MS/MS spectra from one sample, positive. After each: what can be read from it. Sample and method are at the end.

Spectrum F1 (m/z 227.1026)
227.1025: 23 "C10H15N2O4+ precursor";
211.1078: 7;
210.0957: 8;
209.1282: 1;
209.0922: 69 "C10H13N2O3+ (H2O lost)";
183.1131: 9;
182.1008: 5;
181.0973: 51 "C9H13N2O2+ (CH2O2 lost)";
128.0709: 1 "C6H10NO2+ (C4H5NO2 lost)";
117.0740: 3;
116.0707: 74 "C5H10NO2+";
86.0965: 1 "C5H12N+";
85.0478: 3;
84.0809: 1 "C5H10N+";
84.0445: 58 "C4H6NO+ (piece *C1CCC(=O)N1)";
72.0810: 5 "C4H10N+";
71.0687: 4;
70.0654: 100 "C4H8N+ pyrrolinium (proline/pyrrolidine immonium)"
-> PyroGlu-Pro, C10H14N2O4, [M+H]+, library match (level 2). SMILES N1(C(=O)C2CCC(=O)N2)CCCC1C(=O)O. Class: Organic acids and derivatives / Carboxylic acids and derivatives. Retention 0.5 min.

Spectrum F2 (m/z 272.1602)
272.1608: 10 "C12H22N3O4+ precursor";
228.1058: 8;
227.1027: 100 "C10H15N2O4+ (C2H7N lost)";
211.1080: 8 "C10H15N2O3+ (C2H7NO lost)";
209.0923: 31 "C10H13N2O3+ (C2H9NO lost)";
197.1292: 15 "C10H17N2O2+ (C2H5NO2 lost)";
197.0923: 9 "C9H13N2O3+ (C3H9NO lost)";
187.1080: 10 "C8H15N2O3+ (C4H7NO lost)";
181.0973: 7 "C9H13N2O2+ (C3H9NO2 lost)";
169.1336: 23 "C9H17N2O+";
159.0765: 5 "C6H11N2O3+";
159.0278: 8;
155.0451: 9 "C6H7N2O3+";
130.0866: 5 "C6H12NO2+";
129.1024: 20 "C6H13N2O+";
127.0869: 8 "C6H11N2O+";
123.0792: 6;
118.0863: 8 "C5H12NO2+";
117.0740: 6;
116.0708: 78 "C5H10NO2+";
115.0869: 5 "C5H11N2O+";
110.0715: 7 "C5H8N3+";
86.0965: 30 "C5H12N+";
84.0809: 27 "C5H10N+";
84.0445: 27 "C4H6NO+";
72.0810: 51 "C4H10N+";
70.0654: 90 "C4H8N+";
70.0290: 10 "C3H4NO+"
-> C12H22N3O4+; most likely C12H21N3O4 as [M+H]+. No structure assigned. Estimated probability 0.96. Retention 0.6 min.

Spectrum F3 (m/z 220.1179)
220.1179: 31 "C9H18NO5+ precursor";
203.1111: 3;
202.1078: 31 "C9H16NO4+ (H2O lost)";
184.0971: 22 "C9H14NO3+ (2 H2O lost)";
176.0901: 3;
175.0867: 57;
174.1126: 3;
173.1286: 4;
166.0863: 3;
158.0600: 18;
157.0760: 5;
142.0865: 6 "C7H12NO2+ (C2H6O3 lost)";
132.1021: 4 "C6H14NO2+ (C3H4O3 lost)";
132.0446: 3;
130.0654: 10 "C9H8N+ (H10O5 lost)";
124.0759: 11 "C7H10NO+ (C2H8O4 lost)";
116.0343: 15 "C4H6NO3+ (piece *C(=O)NCCC(=O)O)";
103.0754: 7 "C5H11O2+ (piece *C(O)C(C)(C)CO)";
98.0237: 6 "C4H4NO2+";
95.0491: 4;
91.0583: 3;
90.0549: 100 "C3H8NO2+";
86.0965: 8 "C5H12N+";
85.0649: 8 "C5H9O+";
72.0446: 9 "C3H6NO+";
69.0701: 3;
60.0448: 6 "C2H6NO+";
57.0703: 3
-> pantothenic acid, CC(C)(CO)C(O)C(=O)NCCC(=O)O; C9H17NO5, [M+H]+. No standard was run. Estimated probability 0.95. Retention 0.6 min.
Chance of each structure for C9H17NO5 [M+H]+: pantothenic acid, CC(C)(CO)C(O)C(=O)NCCC(=O)O 0.95; none of these 0.05

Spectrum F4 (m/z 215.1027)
215.1025: 4 "C9H15N2O4+ precursor";
198.0960: 10;
197.0925: 93 "C9H13N2O3+ (H2O lost)";
187.1081: 1;
169.0974: 1;
167.0817: 1;
155.0815: 18 "C7H11N2O2+ (C2H4O2 lost)";
142.0866: 1;
141.1025: 1;
135.0920: 1;
128.0900: 7;
127.0868: 100 "C6H11N2O+ (C3H4O3 lost)";
118.0864: 3;
117.0741: 1;
116.0708: 30 "C5H10NO2+ (C4H5NO2 lost)";
113.0347: 4;
102.0550: 1;
100.0758: 1;
99.0917: 16 "C5H11N2+";
86.0965: 5 "C5H12N+";
85.0397: 7 "C3H5N2O+";
84.0808: 1;
82.0652: 4 "C5H8N+";
72.0810: 24 "C4H10N+";
70.0654: 5 "C4H8N+";
55.0547: 2
-> C9H15N2O4+; most likely C9H14N2O4 as [M+H]+. No structure assigned. Likely class: Carboxylic acids and derivatives. Estimated probability 0.99. Retention 0.6 min.
Chance of each structure for C9H14N2O4 [M+H]+: Cairomycin A, CC(C)C1NC(=O)C(CC(=O)O)NC1=O 0.10; none of these 0.90

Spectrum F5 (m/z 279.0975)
279.0959: 10 "C13H15N2O5+ precursor";
262.0906: 16;
261.0870: 100 "C13H13N2O4+ (H2O lost)";
219.0764: 27 "C11H11N2O3+ (C2H4O2 lost)";
192.0851: 6;
191.0818: 39 "C10H11N2O2+ (C3H4O3 lost)";
174.0553: 10 "C10H8NO2+";
173.0709: 6 "C10H9N2O+";
163.0866: 15 "C9H11N2O+";
147.0637: 4;
146.0603: 41 "C9H8NO+";
136.0761: 18 "C8H10NO+";
132.0658: 38 "C5H10NO3+";
129.1025: 16;
120.0809: 59 "C8H10N+";
116.0708: 14 "C5H10NO2+";
112.0870: 4;
108.0525: 5;
107.0492: 58 "C7H7O+";
86.0965: 20;
86.0601: 7 "C4H8NO+";
85.0397: 34 "C3H5N2O+";
84.0809: 14 "C5H10N+";
84.0445: 5 "C4H6NO+";
72.0810: 17 "C4H10N+";
70.0654: 26 "C4H8N+";
70.0290: 5 "C3H4NO+";
60.0448: 5 "C2H6NO+"
-> C13H15N2O5+; most likely C13H14N2O5 as [M+H]+. No structure assigned. Likely class: Carboxylic acids and derivatives. Estimated probability 0.94. Retention 0.6 min.
Chance of each structure for C13H14N2O5 [M+H]+: O=C(O)CC1NC(=O)C(Cc2ccc(O)cc2)NC1=O (in silico) 0.19; none of these 0.81

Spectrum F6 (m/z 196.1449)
196.1449: 63 "C10H18N3O+ precursor";
180.1023: 3;
179.1374: 3;
178.1340: 22 "C10H16N3+ (H2O lost)";
174.9848: 2;
172.9777: 3;
172.9527: 5;
155.0817: 4;
154.9418: 2;
149.9616: 4;
137.0598: 3;
136.0761: 5 "C8H10NO+ (C2H8N2 lost)";
128.0902: 2;
127.0868: 30 "C6H11N2O+ (C4H7N lost)";
113.0905: 3;
112.0870: 65 "C5H10N3+ (C5H8O lost)";
111.0918: 14 "C6H11N2+ (C4H7NO lost)";
99.0917: 10 "C5H11N2+ (C5H7NO lost)";
96.0636: 5;
96.0443: 3;
95.0604: 100 "C5H7N2+";
87.0442: 4;
85.0649: 3;
85.0397: 4;
82.0653: 4;
72.0811: 4;
70.0654: 4;
57.0704: 7 "C4H9+"
-> C10H18N3O+; most likely C10H17N3O as [M+H]+. No structure assigned. Likely class: Fatty Acyls. Estimated probability 0.95. Retention 0.6 min.

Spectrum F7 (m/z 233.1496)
233.1490: 6 "C10H21N2O4+ precursor";
215.1390: 5 "C10H19N2O3+ (H2O lost)";
211.9407: 6;
207.1130: 16;
193.9305: 9;
192.0329: 7;
189.1239: 3;
187.1443: 8 "C9H19N2O2+ (CH2O2 lost)";
185.0926: 10 "C8H13N2O3+ (C2H8O lost)";
162.0913: 7 "C10H12NO+ (H9NO3 lost)";
146.0273: 14;
143.1180: 4 "C7H15N2O+ (C3H6O3 lost)";
136.0760: 100 "C8H10NO+ (C2H11NO3 lost)";
132.1022: 19 "C6H14NO2+";
129.0661: 28 "C5H9N2O2+";
120.0657: 4 "C4H10NO3+";
111.0555: 5 "C5H7N2O+";
107.0492: 73 "C7H7O+";
87.0997: 4;
86.0965: 75 "C5H12N+";
85.0285: 11 "C4H5O2+";
84.0809: 4;
84.0445: 4;
74.0603: 51 "C3H8NO+";
72.0811: 5 "C4H10N+";
72.0446: 3;
70.0654: 6 "C4H8N+";
56.0499: 6 "C3H6N+"
-> C10H21N2O4+; most likely C10H20N2O4 as [M+H]+. No structure assigned. Likely class: Carboxylic acids and derivatives. Estimated probability 0.99. Retention 0.6 min.
Chance of each structure for C10H20N2O4 [M+H]+: Threonylleucine, CC(C)CC(NC(=O)C(N)C(C)O)C(=O)O 0.06; Thr-Ile, CCC(C)C(NC(=O)C(N)C(C)O)C(=O)O 0.05; none of these 0.89

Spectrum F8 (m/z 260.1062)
243.1337: 14;
243.0799: 21 "C10H15N2O3S+ (NH3 lost)";
242.1496: 13;
215.0852: 13 "C9H15N2O2S+ (CH3NO lost)";
213.9859: 5;
197.1287: 25 "C10H17N2O2+ (HNOS lost)";
195.0770: 47 "C9H11N2O3+ (CH7NS lost)";
175.1190: 8;
170.0271: 22 "C7H8NO2S+ (C3H10N2O lost)";
168.0851: 7;
167.0816: 100 "C8H11N2O2+ (C2H7NOS lost)";
158.0925: 6 "C6H12N3O2+";
132.1021: 20 "C6H14NO2+";
130.0866: 6 "C6H12NO2+";
129.1025: 17 "C6H13N2O+";
120.0811: 12 "C8H10N+";
116.0706: 6 "C5H10NO2+";
115.0872: 6 "C5H11N2O+";
86.0965: 65 "C5H12N+";
84.0809: 35 "C5H10N+";
84.0445: 33 "C4H6NO+";
83.0606: 6 "C4H7N2+";
74.0604: 8 "C3H8NO+";
72.0810: 17 "C4H10N+";
70.0655: 15 "C4H8N+";
70.0291: 10 "C3H4NO+";
61.0111: 6 "C2H5S+";
56.0500: 12 "C3H6N+"
-> C10H18N3O3S+; most likely C10H17N3O3S as [M+H]+. No structure assigned. Estimated probability 0.83. Retention 0.6 min.
Chance of each structure for C10H17N3O3S [M+H]+: CSCCC1NC(=O)C(CCC(N)=O)NC1=O (in silico) 0.20; none of these 0.80

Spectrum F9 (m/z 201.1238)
201.1238: 49 "C9H17N2O3+ precursor";
183.1131: 14 "C9H15N2O2+ (H2O lost)";
174.1320: 4;
173.1287: 52 "C8H17N2O2+ (CO lost)";
159.9691: 2;
156.1019: 10;
155.1180: 7 "C8H15N2O+ (CH2O2 lost)";
154.1055: 2;
153.1024: 23;
141.1025: 5;
138.0916: 4;
132.1021: 3 "C6H14NO2+ (C3H3NO lost)";
131.9745: 3;
129.1388: 8;
129.1105: 2;
128.1072: 21 "C7H14NO+ (C2H3NO2 lost)";
126.0916: 5 "C7H12NO+ (C2H5NO2 lost)";
114.0915: 9 "C6H12NO+ (C3H5NO2 lost)";
112.1122: 7;
87.0998: 6;
87.0554: 17 "C3H7N2O+";
86.0965: 100 "C5H12N+";
84.0809: 2 "C5H10N+";
72.0447: 3;
70.0655: 2 "C4H8N+";
70.0290: 6 "C3H4NO+";
69.0702: 2 "C5H9+";
60.0448: 46 "C2H6NO+"
-> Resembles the [M+H]+ spectrum of Ser-Ile (CCC(C)C(NC(=O)C(N)CO)C(=O)O, m/z 219.1339); the precursor differs by -H2O. 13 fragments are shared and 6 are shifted. Ion formula C9H17N2O3+. The scaffold is a hypothesis. Retention 0.6 min.

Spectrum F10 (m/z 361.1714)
298.1397: 14 "C13H20N3O5+ (CH5NO2 lost)";
280.1295: 10 "C13H18N3O4+ (CH7NO3 lost)";
230.0772: 36 "C8H12N3O5+";
229.1183: 7 "C10H17N2O4+";
215.1395: 6 "C10H19N2O3+";
213.0871: 6 "C9H13N2O4+";
212.0668: 15 "C8H10N3O4+";
201.1239: 17 "C9H17N2O3+";
185.0559: 23 "C7H9N2O4+";
184.0722: 7 "C7H10N3O3+";
183.1130: 9 "C9H15N2O2+";
166.0865: 6 "C9H12NO2+";
157.0608: 17 "C6H9N2O3+";
155.1181: 7 "C8H15N2O+";
130.0502: 6 "C5H8NO3+";
129.1022: 9 "C6H13N2O+";
116.0707: 13 "C5H10NO2+";
115.0504: 21 "C4H7N2O2+";
110.0715: 6 "C5H8N3+";
102.0550: 7 "C4H8NO2+";
88.0394: 12 "C3H6NO2+";
87.0554: 15 "C3H7N2O+";
86.0965: 100 "C5H12N+";
84.0809: 14 "C5H10N+";
74.0603: 6 "C3H8NO+";
72.0810: 15 "C4H10N+";
70.0655: 17 "C4H8N+";
70.0290: 28 "C3H4NO+"
-> C14H25N4O7+; most likely C14H24N4O7 as [M+H]+. No structure assigned. Estimated probability 0.96. Retention 0.6 min.

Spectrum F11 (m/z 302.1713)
260.1967: 3;
229.1191: 3;
229.0640: 2;
201.1235: 10 "C9H17N2O3+";
171.1132: 4 "C8H15N2O2+";
147.1133: 3;
143.1181: 37 "C7H15N2O+";
133.0694: 4;
132.1023: 3;
132.0658: 100 "C5H10NO3+";
130.0868: 3;
129.1024: 17 "C6H13N2O+";
120.0810: 3;
116.0708: 3;
110.0715: 4 "C5H8N3+";
104.0530: 3;
102.0551: 2;
86.0965: 39 "C5H12N+";
86.0601: 14 "C4H8NO+";
84.0808: 17 "C5H10N+";
84.0446: 4 "C4H6NO+";
75.0557: 4 "C2H7N2O+";
74.0604: 4;
74.0239: 2;
72.0810: 7 "C4H10N+";
70.0654: 10 "C4H8N+";
70.0291: 9 "C3H4NO+";
56.0500: 2
-> C13H24N3O5+; most likely C13H23N3O5 as [M+H]+. No structure assigned. Likely class: Carboxylic acids and derivatives. Estimated probability 0.93. Retention 0.6 min.
Chance of each structure for C13H23N3O5 [M+H]+: CC(C)CC(NC(=O)CN)C(=O)N1CC(O)CC1C(=O)O 0.26; CCC(C)C(NC(=O)CN)C(=O)N1CC(O)CC1C(=O)O (in silico) 0.06; none of these 0.68

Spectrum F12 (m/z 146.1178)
146.1177: 3 "C7H16NO2+ precursor";
130.0865: 7 "C6H12NO2+ (CH4 lost)";
112.1122: 1;
101.1155: 7;
100.1121: 100 "C6H14N+ (CH2O2 lost)";
84.0889: 3;
84.0808: 17 "C5H10N+ (C2H6O2 lost)";
83.0856: 42 "C6H11+ (CH5NO2 lost)";
72.0810: 5 "C4H10N+ (C3H6O2 lost)";
55.0547: 16 "C4H7+ (C3H9NO2 lost)"
-> Composition C7H16NO2+; not identified further. Likely class: Carboxylic acids and derivatives. Estimated probability 1.00. Retention 0.6 min.

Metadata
Source: Clostridium histolytica
Acquired on: Q Exactive
Preparation in this study: Bacterial cultures extracted from growth medium, analysed by untargeted LC-MS/MS on a Q Exactive.
Run details: strain: G900142225 | Hathewaya histolytica AO25; time: 72 h; treatment: no bile acids (control); material: bacterial culture
Study: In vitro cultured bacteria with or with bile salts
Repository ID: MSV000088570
